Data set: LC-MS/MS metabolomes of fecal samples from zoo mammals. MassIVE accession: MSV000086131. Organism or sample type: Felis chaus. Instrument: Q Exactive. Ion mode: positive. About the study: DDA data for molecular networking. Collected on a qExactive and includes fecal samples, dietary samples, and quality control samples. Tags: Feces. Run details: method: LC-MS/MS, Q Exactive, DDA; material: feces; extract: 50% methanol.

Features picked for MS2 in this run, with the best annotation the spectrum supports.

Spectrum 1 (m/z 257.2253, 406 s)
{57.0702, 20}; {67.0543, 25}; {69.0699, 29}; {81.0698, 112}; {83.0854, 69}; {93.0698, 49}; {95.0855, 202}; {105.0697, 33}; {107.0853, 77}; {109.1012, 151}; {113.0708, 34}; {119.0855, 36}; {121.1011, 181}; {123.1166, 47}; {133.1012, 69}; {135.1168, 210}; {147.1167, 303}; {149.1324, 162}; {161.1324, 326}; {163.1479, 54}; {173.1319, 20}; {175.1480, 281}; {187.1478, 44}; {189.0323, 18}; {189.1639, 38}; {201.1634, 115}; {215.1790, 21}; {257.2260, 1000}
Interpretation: The ion is C19H29+.
Peaks:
- 57.0702 = C4H9+
- 67.0543 = C5H7+
- 69.0699 = C5H9+
- 81.0698 = C6H9+
- 83.0854 = C6H11+
- 93.0698 = C7H9+
- 95.0855 = C7H11+
- 105.0697 = C8H9+
- 107.0853 = C8H11+
- 109.1012 = C8H13+
- 119.0855 = C9H11+
- 121.1011 = C9H13+
- 123.1166 = C9H15+
- 133.1012 = C10H13+
- 135.1168 = C10H15+
- 147.1167 = C11H15+
- 149.1324 = C11H17+
- 161.1324 = C12H17+ loss of C7H12
- 163.1479 = C12H19+ loss of C7H10
- 173.1319 = C13H17+ loss of C6H12
- 175.1480 = C13H19+ loss of C6H10
- 187.1478 = C14H19+ loss of C5H10
- 189.1639 = C14H21+ loss of C5H8
- 201.1634 = C15H21+ loss of C4H8
- 215.1790 = C16H23+ loss of C3H6
- 257.2260 = precursor

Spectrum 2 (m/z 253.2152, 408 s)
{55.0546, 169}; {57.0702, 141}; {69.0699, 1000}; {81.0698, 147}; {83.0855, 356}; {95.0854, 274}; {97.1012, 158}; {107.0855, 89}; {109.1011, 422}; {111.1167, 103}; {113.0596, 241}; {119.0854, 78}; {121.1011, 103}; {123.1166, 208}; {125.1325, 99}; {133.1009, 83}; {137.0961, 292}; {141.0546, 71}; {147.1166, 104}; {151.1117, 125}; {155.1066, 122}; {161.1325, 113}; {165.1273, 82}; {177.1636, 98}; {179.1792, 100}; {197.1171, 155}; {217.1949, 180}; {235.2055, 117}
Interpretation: The ion is C16H29O2+.
Peaks:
- 55.0546 = C4H7+
- 57.0702 = C4H9+
- 69.0699 = C5H9+
- 81.0698 = C6H9+
- 83.0855 = C6H11+
- 95.0854 = C7H11+
- 97.1012 = C7H13+
- 107.0855 = C8H11+
- 109.1011 = C8H13+
- 111.1167 = C8H15+
- 113.0596 = C6H9O2+
- 119.0854 = C9H11+
- 121.1011 = C9H13+
- 123.1166 = C9H15+
- 125.1325 = C9H17+
- 133.1009 = C10H13+
- 137.0961 = C9H13O+
- 151.1117 = C10H15O+
- 155.1066 = C9H15O2+ loss of C7H14
- 165.1273 = C11H17O+ loss of C5H12O
- 177.1636 = C13H21+ loss of C3H8O2
- 179.1792 = C13H23+ loss of C3H6O2
- 217.1949 = C16H25+ loss of 2 H2O
- 235.2055 = C16H27O+ loss of H2O

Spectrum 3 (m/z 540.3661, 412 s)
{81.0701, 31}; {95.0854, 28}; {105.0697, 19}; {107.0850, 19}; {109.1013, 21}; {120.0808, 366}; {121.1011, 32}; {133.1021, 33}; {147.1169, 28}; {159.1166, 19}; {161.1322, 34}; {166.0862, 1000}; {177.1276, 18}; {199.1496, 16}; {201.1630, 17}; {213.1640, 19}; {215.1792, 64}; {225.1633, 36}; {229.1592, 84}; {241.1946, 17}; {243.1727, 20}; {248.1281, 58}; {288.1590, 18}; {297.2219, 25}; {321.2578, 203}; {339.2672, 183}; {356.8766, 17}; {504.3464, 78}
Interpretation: [M+H]+ of C33H49NO5: Phenylalanine conjugated chenodeoxycholic acid, CC(CCC(=O)NC(Cc1ccccc1)C(=O)O)C1CCC2C3C(O)CC4CC(O)CCC4(C)C3CCC12C, or an isomer much like it.
Peaks:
- 120.0808 = C8H10N+
- 166.0862 = C9H12NO2+
- 215.1792 = C16H23+
- 229.1592 = C16H21O+
- 248.1281 = C14H18NO3+
- 321.2578 = C24H33+
- 339.2672 = C24H35O+
- 504.3464 = C33H46NO3+ loss of 2 H2O
Structure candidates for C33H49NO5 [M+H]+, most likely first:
- 0.30 Phe-DCA, CC(CCC(=O)NC(Cc1ccccc1)C(=O)O)C1CCC2C3CCC4CC(O)CCC4(C)C3CC(O)C12C
- 0.05 Phenylalanine conjugated chenodeoxycholic acid, CC(CCC(=O)NC(Cc1ccccc1)C(=O)O)C1CCC2C3C(O)CC4CC(O)CCC4(C)C3CCC12C
- 0.65 none of these

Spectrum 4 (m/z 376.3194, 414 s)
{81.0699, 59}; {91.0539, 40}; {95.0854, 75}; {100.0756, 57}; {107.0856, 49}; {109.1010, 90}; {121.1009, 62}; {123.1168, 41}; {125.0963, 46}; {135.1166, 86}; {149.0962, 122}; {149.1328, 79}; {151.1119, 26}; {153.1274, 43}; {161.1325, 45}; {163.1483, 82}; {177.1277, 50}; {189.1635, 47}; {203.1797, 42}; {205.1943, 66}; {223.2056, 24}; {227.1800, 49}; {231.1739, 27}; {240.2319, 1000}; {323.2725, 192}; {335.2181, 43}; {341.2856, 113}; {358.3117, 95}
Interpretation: The ion is C24H42NO2+.
Peaks:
- 81.0699 = C6H9+
- 91.0539 = C7H7+
- 95.0854 = C7H11+
- 100.0756 = C5H10NO+
- 107.0856 = C8H11+
- 109.1010 = C8H13+
- 121.1009 = C9H13+
- 123.1168 = C9H15+
- 125.0963 = C8H13O+
- 135.1166 = C10H15+
- 149.0962 = C10H13O+
- 149.1328 = C11H17+
- 153.1274 = C10H17O+
- 161.1325 = C12H17+
- 163.1483 = C12H19+
- 177.1277 = C12H17O+
- 189.1635 = C14H21+
- 203.1797 = C15H23+
- 205.1943 = C15H25+
- 240.2319 = C15H30NO+
- 323.2725 = C24H35+ loss of 2 H2O + NH3

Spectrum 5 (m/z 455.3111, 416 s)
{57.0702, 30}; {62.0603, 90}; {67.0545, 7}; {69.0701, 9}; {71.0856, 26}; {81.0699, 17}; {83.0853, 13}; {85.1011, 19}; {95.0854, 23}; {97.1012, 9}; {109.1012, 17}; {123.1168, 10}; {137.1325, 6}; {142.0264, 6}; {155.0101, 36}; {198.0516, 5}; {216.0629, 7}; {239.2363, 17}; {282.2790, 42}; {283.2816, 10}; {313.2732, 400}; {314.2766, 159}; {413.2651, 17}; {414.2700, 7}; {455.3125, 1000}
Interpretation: The ion is C27H44NaO4+. This ion alone may not settle the call.
Peaks:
- 57.0702 = C4H9+
- 71.0856 = C5H11+
- 81.0699 = C6H9+
- 85.1011 = C6H13+
- 95.0854 = C7H11+
- 109.1012 = C8H13+
- 239.2363 = C16H31O+
- 313.2732 = C19H37O3+
- 413.2651 = C24H38NaO4+ loss of C3H6
- 455.3125 = precursor

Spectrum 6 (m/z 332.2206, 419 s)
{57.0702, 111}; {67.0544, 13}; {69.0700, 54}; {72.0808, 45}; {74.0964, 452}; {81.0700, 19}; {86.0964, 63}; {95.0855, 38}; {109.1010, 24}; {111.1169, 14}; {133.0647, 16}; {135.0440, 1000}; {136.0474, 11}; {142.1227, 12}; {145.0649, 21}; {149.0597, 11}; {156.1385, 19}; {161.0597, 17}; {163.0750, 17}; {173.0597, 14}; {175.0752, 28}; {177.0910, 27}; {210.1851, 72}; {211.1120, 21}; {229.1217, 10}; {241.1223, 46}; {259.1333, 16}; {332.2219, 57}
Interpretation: The ion is C20H30NO3+. Class: Benzodioxoles.
Peaks:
- 57.0702 = C4H9+
- 69.0700 = C5H9+
- 72.0808 = C4H10N+
- 74.0964 = C4H12N+
- 86.0964 = C5H12N+
- 135.0440 = C8H7O2+
- 210.1851 = C13H24NO+
- 332.2219 = precursor

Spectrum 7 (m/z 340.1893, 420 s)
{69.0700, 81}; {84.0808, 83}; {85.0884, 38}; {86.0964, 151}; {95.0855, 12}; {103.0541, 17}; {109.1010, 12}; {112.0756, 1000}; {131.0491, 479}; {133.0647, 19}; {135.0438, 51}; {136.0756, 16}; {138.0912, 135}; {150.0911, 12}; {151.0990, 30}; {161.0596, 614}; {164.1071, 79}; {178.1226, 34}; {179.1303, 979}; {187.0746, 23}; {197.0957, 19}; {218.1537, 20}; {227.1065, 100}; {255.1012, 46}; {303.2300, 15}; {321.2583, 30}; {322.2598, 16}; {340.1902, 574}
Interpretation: The ion is C21H26NO3+. Class: Benzodioxoles.
Peaks:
- 69.0700 = C5H9+
- 84.0808 = C5H10N+
- 86.0964 = C5H12N+
- 112.0756 = C6H10NO+
- 131.0491 = C9H7O+
- 135.0438 = C8H7O2+
- 138.0912 = C8H12NO+
- 161.0596 = C10H9O2+
- 164.1071 = C10H14NO+
- 179.1303 = C11H17NO+•
- 227.1065 = C15H15O2+
- 255.1012 = C16H15O3+ loss of C5H11N
- 340.1902 = precursor

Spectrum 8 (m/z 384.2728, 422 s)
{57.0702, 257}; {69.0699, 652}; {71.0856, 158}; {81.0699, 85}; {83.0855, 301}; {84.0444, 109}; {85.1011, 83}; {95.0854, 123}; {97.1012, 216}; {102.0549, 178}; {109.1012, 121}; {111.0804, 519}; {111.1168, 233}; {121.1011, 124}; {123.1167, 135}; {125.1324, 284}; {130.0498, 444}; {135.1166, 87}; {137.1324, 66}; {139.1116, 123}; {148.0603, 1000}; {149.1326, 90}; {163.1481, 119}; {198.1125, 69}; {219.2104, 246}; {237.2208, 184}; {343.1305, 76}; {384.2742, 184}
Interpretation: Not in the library, but it fragments like FA 16:3 amide of glutamic acid offset by +4.0313 = +H4. Likely C21H37NO5, observed as [M+H]+. The scaffold is a hypothesis.
Peaks:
- 57.0702 = C4H9+
- 69.0699 = C5H9+
- 71.0856 = C5H11+
- 81.0699 = C6H9+
- 83.0855 = C6H11+
- 84.0444 = C4H6NO+
- 85.1011 = C6H13+
- 95.0854 = C7H11+
- 97.1012 = C7H13+
- 102.0549 = C4H8NO2+
- 109.1012 = C8H13+
- 111.1168 = C8H15+
- 121.1011 = C9H13+
- 123.1167 = C9H15+
- 125.1324 = C9H17+
- 130.0498 = C5H8NO3+
- 135.1166 = C10H15+
- 137.1324 = C10H17+
- 139.1116 = C9H15O+
- 148.0603 = C5H10NO4+
- 149.1326 = C11H17+
- 163.1481 = C12H19+
- 219.2104 = C16H27+
- 237.2208 = C16H29O+
- 384.2742 = precursor

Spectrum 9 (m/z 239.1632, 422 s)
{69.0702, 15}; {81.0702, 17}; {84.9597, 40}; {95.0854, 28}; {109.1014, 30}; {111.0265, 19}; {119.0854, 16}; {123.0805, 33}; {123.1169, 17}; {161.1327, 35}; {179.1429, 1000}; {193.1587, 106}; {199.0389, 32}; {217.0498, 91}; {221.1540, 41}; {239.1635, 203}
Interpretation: The ion is C14H23O3+.
Peaks:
- 179.1429 = C12H19O+ loss of C2H4O2
- 193.1587 = C13H21O+ loss of CH2O2
- 221.1540 = C14H21O2+ loss of H2O
- 239.1635 = precursor

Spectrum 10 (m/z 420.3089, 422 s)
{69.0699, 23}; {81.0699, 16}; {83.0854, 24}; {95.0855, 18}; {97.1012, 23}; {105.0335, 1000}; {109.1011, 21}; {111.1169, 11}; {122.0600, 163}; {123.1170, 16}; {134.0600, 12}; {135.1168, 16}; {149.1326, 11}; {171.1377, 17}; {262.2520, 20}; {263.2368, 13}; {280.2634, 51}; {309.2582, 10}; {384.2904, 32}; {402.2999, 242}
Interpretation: The ion is C25H42NO4+.
Peaks:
- 105.0335 = C7H5O+
- 122.0600 = C7H8NO+
- 280.2634 = C18H34NO+
- 402.2999 = C25H40NO3+ loss of H2O

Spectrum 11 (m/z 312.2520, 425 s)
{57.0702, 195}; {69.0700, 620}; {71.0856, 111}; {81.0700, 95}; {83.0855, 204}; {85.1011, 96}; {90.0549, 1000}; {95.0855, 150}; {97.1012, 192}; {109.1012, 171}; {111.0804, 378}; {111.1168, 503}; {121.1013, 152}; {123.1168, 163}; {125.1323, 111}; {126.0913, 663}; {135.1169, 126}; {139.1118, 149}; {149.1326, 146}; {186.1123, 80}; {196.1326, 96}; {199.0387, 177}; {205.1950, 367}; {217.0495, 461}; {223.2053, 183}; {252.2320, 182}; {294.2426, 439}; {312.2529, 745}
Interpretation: The ion is C18H34NO3+.
Peaks:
- 57.0702 = C4H9+
- 69.0700 = C5H9+
- 71.0856 = C5H11+
- 81.0700 = C6H9+
- 83.0855 = C6H11+
- 85.1011 = C6H13+
- 90.0549 = C3H8NO2+
- 95.0855 = C7H11+
- 97.1012 = C7H13+
- 109.1012 = C8H13+
- 111.0804 = C7H11O+
- 111.1168 = C8H15+
- 121.1013 = C9H13+
- 123.1168 = C9H15+
- 125.1323 = C9H17+
- 126.0913 = C7H12NO+
- 135.1169 = C10H15+
- 139.1118 = C9H15O+
- 149.1326 = C11H17+
- 186.1123 = C9H16NO3+
- 196.1326 = C11H18NO2+
- 205.1950 = C15H25+
- 223.2053 = C15H27O+ loss of C3H7NO2
- 252.2320 = C16H30NO+ loss of C2H4O2
- 294.2426 = C18H32NO2+ loss of H2O
- 312.2529 = precursor

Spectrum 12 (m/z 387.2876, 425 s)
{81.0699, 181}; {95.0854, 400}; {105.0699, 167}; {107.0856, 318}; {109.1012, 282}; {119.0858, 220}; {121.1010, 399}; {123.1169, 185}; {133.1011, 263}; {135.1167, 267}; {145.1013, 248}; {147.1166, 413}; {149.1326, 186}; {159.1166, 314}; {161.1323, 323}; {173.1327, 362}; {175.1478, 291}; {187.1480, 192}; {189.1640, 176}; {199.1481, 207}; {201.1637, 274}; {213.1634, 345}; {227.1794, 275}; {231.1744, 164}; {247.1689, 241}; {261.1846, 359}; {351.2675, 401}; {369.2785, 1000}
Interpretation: The ion is C25H39O3+.
Peaks:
- 81.0699 = C6H9+
- 95.0854 = C7H11+
- 105.0699 = C8H9+
- 107.0856 = C8H11+
- 109.1012 = C8H13+
- 119.0858 = C9H11+
- 121.1010 = C9H13+
- 123.1169 = C9H15+
- 133.1011 = C10H13+
- 135.1167 = C10H15+
- 145.1013 = C11H13+
- 147.1166 = C11H15+
- 149.1326 = C11H17+
- 159.1166 = C12H15+
- 161.1323 = C12H17+
- 173.1327 = C13H17+
- 175.1478 = C13H19+
- 187.1480 = C14H19+
- 189.1640 = C14H21+
- 199.1481 = C15H19+
- 201.1637 = C15H21+
- 213.1634 = C16H21+
- 227.1794 = C17H23+
- 231.1744 = C16H23O+
- 247.1689 = C16H23O2+
- 261.1846 = C17H25O2+
- 351.2675 = C25H35O+ loss of 2 H2O
- 369.2785 = C25H37O2+ loss of H2O

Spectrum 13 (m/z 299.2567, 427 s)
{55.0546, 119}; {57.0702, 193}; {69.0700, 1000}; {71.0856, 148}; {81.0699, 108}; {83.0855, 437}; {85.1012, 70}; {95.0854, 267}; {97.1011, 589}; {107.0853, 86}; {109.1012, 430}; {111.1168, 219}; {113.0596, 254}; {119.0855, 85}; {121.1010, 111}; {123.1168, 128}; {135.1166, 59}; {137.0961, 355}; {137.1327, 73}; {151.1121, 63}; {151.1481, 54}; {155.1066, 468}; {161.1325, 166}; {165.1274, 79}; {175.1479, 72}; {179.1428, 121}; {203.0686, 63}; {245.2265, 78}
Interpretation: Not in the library, but it fragments like FA 18:2 offset by +18.0106 = +H2O. That gives C18H35O3+. Most simply water added: a hydrated form, or a less dehydrated ion of the same compound, position undetermined. Treat the relationship as a lead only.
Peaks:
- 57.0702 = C4H9+
- 69.0700 = C5H9+
- 71.0856 = C5H11+
- 81.0699 = C6H9+
- 83.0855 = C6H11+
- 85.1012 = C6H13+
- 95.0854 = C7H11+
- 97.1011 = C7H13+
- 107.0853 = C8H11+
- 109.1012 = C8H13+
- 111.1168 = C8H15+
- 119.0855 = C9H11+
- 121.1010 = C9H13+
- 123.1168 = C9H15+
- 135.1166 = C10H15+
- 137.0961 = C9H13O+
- 137.1327 = C10H17+
- 151.1121 = C10H15O+
- 151.1481 = C11H19+
- 155.1066 = C9H15O2+
- 161.1325 = C12H17+
- 245.2265 = C18H29+ loss of 3 H2O

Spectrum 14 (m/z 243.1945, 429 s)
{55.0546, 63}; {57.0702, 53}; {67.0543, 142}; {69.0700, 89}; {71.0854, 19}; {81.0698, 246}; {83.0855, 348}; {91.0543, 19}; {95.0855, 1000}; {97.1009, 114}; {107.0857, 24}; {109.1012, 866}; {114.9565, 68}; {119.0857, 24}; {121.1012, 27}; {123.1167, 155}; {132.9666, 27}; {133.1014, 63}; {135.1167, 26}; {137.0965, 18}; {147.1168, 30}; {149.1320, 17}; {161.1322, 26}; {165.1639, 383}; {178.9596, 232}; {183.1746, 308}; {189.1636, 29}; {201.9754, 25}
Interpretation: The ion is C14H27O3+.
Peaks:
- 55.0546 = C4H7+
- 57.0702 = C4H9+
- 67.0543 = C5H7+
- 69.0700 = C5H9+
- 81.0698 = C6H9+
- 83.0855 = C6H11+
- 95.0855 = C7H11+
- 97.1009 = C7H13+
- 109.1012 = C8H13+
- 123.1167 = C9H15+
- 133.1014 = C10H13+
- 165.1639 = C12H21+ loss of C2H6O3
- 183.1746 = C12H23O+ loss of C2H4O2
Structure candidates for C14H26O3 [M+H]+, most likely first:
- 0.15 [(Z)-12-hydroxydodec-9-enyl] acetate, CC(=O)OCCCCCCCCC=CCCO
- 0.85 none of these

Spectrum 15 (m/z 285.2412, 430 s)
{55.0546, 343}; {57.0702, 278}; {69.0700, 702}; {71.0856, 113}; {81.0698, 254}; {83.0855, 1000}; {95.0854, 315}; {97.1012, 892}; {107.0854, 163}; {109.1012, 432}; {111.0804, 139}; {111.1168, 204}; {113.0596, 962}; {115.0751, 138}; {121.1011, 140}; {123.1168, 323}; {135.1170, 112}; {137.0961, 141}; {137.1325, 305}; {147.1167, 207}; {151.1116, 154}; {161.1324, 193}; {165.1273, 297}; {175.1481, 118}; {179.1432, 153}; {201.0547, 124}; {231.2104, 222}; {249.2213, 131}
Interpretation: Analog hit: 16-hydroxypalmitic acid | O=C(O)CCCCCCCCCCCCCCCO | [M+H]+ | delta +12.0000 | +C. Formula C17H32O3, [M+H]+. Treat the relationship as a lead only.
Peaks:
- 55.0546 = C4H7+
- 57.0702 = C4H9+
- 69.0700 = C5H9+
- 71.0856 = C5H11+
- 81.0698 = C6H9+
- 83.0855 = C6H11+
- 95.0854 = C7H11+
- 97.1012 = C7H13+
- 107.0854 = C8H11+
- 109.1012 = C8H13+
- 111.0804 = C7H11O+
- 111.1168 = C8H15+
- 113.0596 = C6H9O2+
- 115.0751 = C6H11O2+
- 121.1011 = C9H13+
- 123.1168 = C9H15+
- 135.1170 = C10H15+
- 137.0961 = C9H13O+
- 137.1325 = C10H17+
- 147.1167 = C11H15+
- 151.1116 = C10H15O+
- 231.2104 = C17H27+ loss of 3 H2O
- 249.2213 = C17H29O+ loss of 2 H2O

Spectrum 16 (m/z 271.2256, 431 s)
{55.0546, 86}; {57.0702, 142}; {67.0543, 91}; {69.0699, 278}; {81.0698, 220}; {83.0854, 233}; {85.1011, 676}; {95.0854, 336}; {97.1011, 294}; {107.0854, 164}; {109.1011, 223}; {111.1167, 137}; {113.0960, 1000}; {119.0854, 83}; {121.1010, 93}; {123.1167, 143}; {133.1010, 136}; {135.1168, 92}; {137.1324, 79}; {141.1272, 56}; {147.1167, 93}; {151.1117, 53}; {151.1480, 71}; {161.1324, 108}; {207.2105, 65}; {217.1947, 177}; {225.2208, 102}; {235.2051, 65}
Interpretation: Likely formula C16H30O3 ([M+H]+, ion C16H31O3+).
Peaks:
- 55.0546 = C4H7+
- 57.0702 = C4H9+
- 67.0543 = C5H7+
- 69.0699 = C5H9+
- 81.0698 = C6H9+
- 83.0854 = C6H11+
- 85.1011 = C6H13+
- 95.0854 = C7H11+
- 97.1011 = C7H13+
- 107.0854 = C8H11+
- 109.1011 = C8H13+
- 111.1167 = C8H15+
- 113.0960 = C7H13O+
- 119.0854 = C9H11+
- 121.1010 = C9H13+
- 123.1167 = C9H15+
- 133.1010 = C10H13+
- 135.1168 = C10H15+
- 137.1324 = C10H17+
- 141.1272 = C9H17O+
- 147.1167 = C11H15+
- 151.1480 = C11H19+
- 207.2105 = C15H27+ loss of CH2O2 + H2O
- 217.1947 = C16H25+ loss of 3 H2O
- 225.2208 = C15H29O+ loss of CH2O2
- 235.2051 = C16H27O+ loss of 2 H2O

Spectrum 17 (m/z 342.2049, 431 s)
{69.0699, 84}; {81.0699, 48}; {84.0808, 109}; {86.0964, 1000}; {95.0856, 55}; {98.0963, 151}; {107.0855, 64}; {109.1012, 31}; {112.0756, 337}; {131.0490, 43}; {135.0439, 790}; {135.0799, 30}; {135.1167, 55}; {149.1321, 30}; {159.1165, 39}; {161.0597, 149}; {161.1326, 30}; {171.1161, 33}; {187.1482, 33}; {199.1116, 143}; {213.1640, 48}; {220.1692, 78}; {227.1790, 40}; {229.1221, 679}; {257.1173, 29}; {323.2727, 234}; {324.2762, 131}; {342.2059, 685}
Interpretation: [M+H]+, C21H27NO3, O=C(C=CCCCCC=Cc1ccc2c(c1)OCO2)N1CCCCC1, Pipernonaline [level 2].
Peaks:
- 69.0699 = C5H9+
- 81.0699 = C6H9+
- 84.0808 = C5H10N+ tetrahydropyridinium (piperidine type)
- 86.0964 = C5H12N+ from *N1CCCCC1
- 98.0963 = C6H12N+
- 107.0855 = C8H11+
- 112.0756 = C6H10NO+ from *C(=O)N1CCCCC1
- 131.0490 = C9H7O+
- 135.0439 = C8H7O2+
- 135.0799 = C9H11O+
- 161.0597 = C10H9O2+ from *CC=Cc1ccc2c(c1)OCO2
- 171.1161 = C13H15+
- 199.1116 = C14H15O+
- 220.1692 = C14H22NO+ from *C=CCCCCC=CC(=O)N1CCCCC1
- 229.1221 = C15H17O2+ from *C=CCCCCC=Cc1ccc2c(c1)OCO2
- 257.1173 = C16H17O3+ from *C(=O)C=CCCCCC=Cc1ccc2c(c1)OCO2
- 342.2059 = precursor

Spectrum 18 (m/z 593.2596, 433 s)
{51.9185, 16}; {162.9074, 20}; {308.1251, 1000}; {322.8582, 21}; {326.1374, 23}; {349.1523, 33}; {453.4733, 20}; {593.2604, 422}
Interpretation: C34H36F3N2O4+ fits the precursor and fragments; [M+H]+ of C34H35F3N2O4. Structure not assigned.

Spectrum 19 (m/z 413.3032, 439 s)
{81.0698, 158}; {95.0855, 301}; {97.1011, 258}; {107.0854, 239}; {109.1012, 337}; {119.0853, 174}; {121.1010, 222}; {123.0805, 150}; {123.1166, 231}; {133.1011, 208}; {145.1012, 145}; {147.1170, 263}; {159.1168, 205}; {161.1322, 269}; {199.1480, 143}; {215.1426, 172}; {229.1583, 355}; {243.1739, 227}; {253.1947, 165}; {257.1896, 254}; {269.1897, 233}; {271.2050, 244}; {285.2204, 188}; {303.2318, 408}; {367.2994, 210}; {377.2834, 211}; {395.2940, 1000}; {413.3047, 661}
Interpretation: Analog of Elemonic acid (CC(C)=CCCC(C(=O)O)C1CCC2(C)C3=C(CCC12C)C1(C)CCC(=O)C(C)(C)C1CC3); mass difference -42.0470, -C3H6. Likely C27H40O3, observed as [M+H]+. Treat the relationship as a lead only.
Peaks:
- 81.0698 = C6H9+
- 95.0855 = C7H11+
- 107.0854 = C8H11+
- 109.1012 = C8H13+
- 119.0853 = C9H11+
- 121.1010 = C9H13+
- 123.1166 = C9H15+
- 133.1011 = C10H13+
- 145.1012 = C11H13+
- 147.1170 = C11H15+
- 159.1168 = C12H15+
- 161.1322 = C12H17+
- 199.1480 = C15H19+
- 215.1426 = C15H19O+
- 229.1583 = C16H21O+
- 253.1947 = C19H25+
- 257.1896 = C18H25O+
- 269.1897 = C19H25O+
- 271.2050 = C19H27O+
- 367.2994 = C26H39O+ loss of CH2O2
- 377.2834 = C27H37O+ loss of 2 H2O
- 395.2940 = C27H39O2+ loss of H2O
- 413.3047 = precursor

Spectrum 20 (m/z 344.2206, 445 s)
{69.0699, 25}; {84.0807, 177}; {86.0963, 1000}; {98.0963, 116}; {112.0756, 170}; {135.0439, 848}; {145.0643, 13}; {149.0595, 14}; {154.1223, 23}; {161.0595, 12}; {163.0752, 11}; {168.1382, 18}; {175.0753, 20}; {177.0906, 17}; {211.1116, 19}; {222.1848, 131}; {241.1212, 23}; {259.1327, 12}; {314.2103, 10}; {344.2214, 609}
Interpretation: [M+H]+, C21H29NO3, O=C(CCCCCCC=Cc1ccc2c(c1)OCO2)N1CCCCC1, Piperolein B [level 2].
Peaks:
- 69.0699 = C5H9+
- 84.0807 = C5H10N+ tetrahydropyridinium (piperidine type)
- 86.0963 = C5H12N+ from *N1CCCCC1
- 98.0963 = C6H12N+
- 112.0756 = C6H10NO+ from *C(=O)N1CCCCC1
- 135.0439 = C8H7O2+
- 145.0643 = C10H9O+
- 149.0595 = C9H9O2+ from *C=Cc1ccc2c(c1)OCO2
- 154.1223 = C9H16NO+ from *CCCC(=O)N1CCCCC1
- 161.0595 = C10H9O2+ from *CC=Cc1ccc2c(c1)OCO2
- 163.0752 = C10H11O2+ from *CC=Cc1ccc2c(c1)OCO2
- 168.1382 = C10H18NO+ from *CCCCC(=O)N1CCCCC1
- 175.0753 = C11H11O2+ from *CCC=Cc1ccc2c(c1)OCO2
- 177.0906 = C11H13O2+ from *CCC=Cc1ccc2c(c1)OCO2
- 211.1116 = C15H15O+
- 222.1848 = C14H24NO+ from *C=CCCCCCCC(=O)N1CCCCC1
- 241.1212 = C16H17O2+
- 259.1327 = C16H19O3+ from *C(=O)CCCCCCC=Cc1ccc2c(c1)OCO2
- 314.2103 = C20H28NO2+ loss of CH2O
- 344.2214 = precursor

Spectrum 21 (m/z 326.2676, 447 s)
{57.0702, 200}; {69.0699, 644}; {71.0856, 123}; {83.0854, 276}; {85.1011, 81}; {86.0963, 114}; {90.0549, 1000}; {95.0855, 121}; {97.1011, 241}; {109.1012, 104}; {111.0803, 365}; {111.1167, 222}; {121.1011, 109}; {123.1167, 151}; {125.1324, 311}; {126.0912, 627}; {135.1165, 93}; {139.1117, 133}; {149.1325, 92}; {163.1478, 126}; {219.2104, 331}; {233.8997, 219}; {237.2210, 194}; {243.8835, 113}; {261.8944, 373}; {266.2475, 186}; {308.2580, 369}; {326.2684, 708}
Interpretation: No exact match. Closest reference: 3-hydroxyhexadecanoyl glycine, CCCCCCCCCCCCCC(O)CC(=O)NCC(=O)O ([M+H-H2O]+ 312.2533), shifted by +14.0157 (+CH2). Ion formula C19H36NO3+. The formula is firmer than the structure.
Peaks:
- 57.0702 = C4H9+
- 69.0699 = C5H9+
- 71.0856 = C5H11+
- 83.0854 = C6H11+
- 85.1011 = C6H13+
- 90.0549 = C3H8NO2+
- 95.0855 = C7H11+
- 97.1011 = C7H13+
- 109.1012 = C8H13+
- 111.0803 = C7H11O+
- 111.1167 = C8H15+
- 121.1011 = C9H13+
- 123.1167 = C9H15+
- 125.1324 = C9H17+
- 126.0912 = C7H12NO+
- 135.1165 = C10H15+
- 139.1117 = C9H15O+
- 149.1325 = C11H17+
- 163.1478 = C12H19+
- 219.2104 = C16H27+
- 237.2210 = C16H29O+ loss of C3H7NO2
- 266.2475 = C17H32NO+ loss of C2H4O2
- 308.2580 = C19H34NO2+ loss of H2O
- 326.2684 = precursor

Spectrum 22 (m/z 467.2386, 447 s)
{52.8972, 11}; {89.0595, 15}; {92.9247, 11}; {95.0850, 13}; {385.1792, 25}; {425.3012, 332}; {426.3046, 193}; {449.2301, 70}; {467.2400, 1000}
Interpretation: Not annotated.
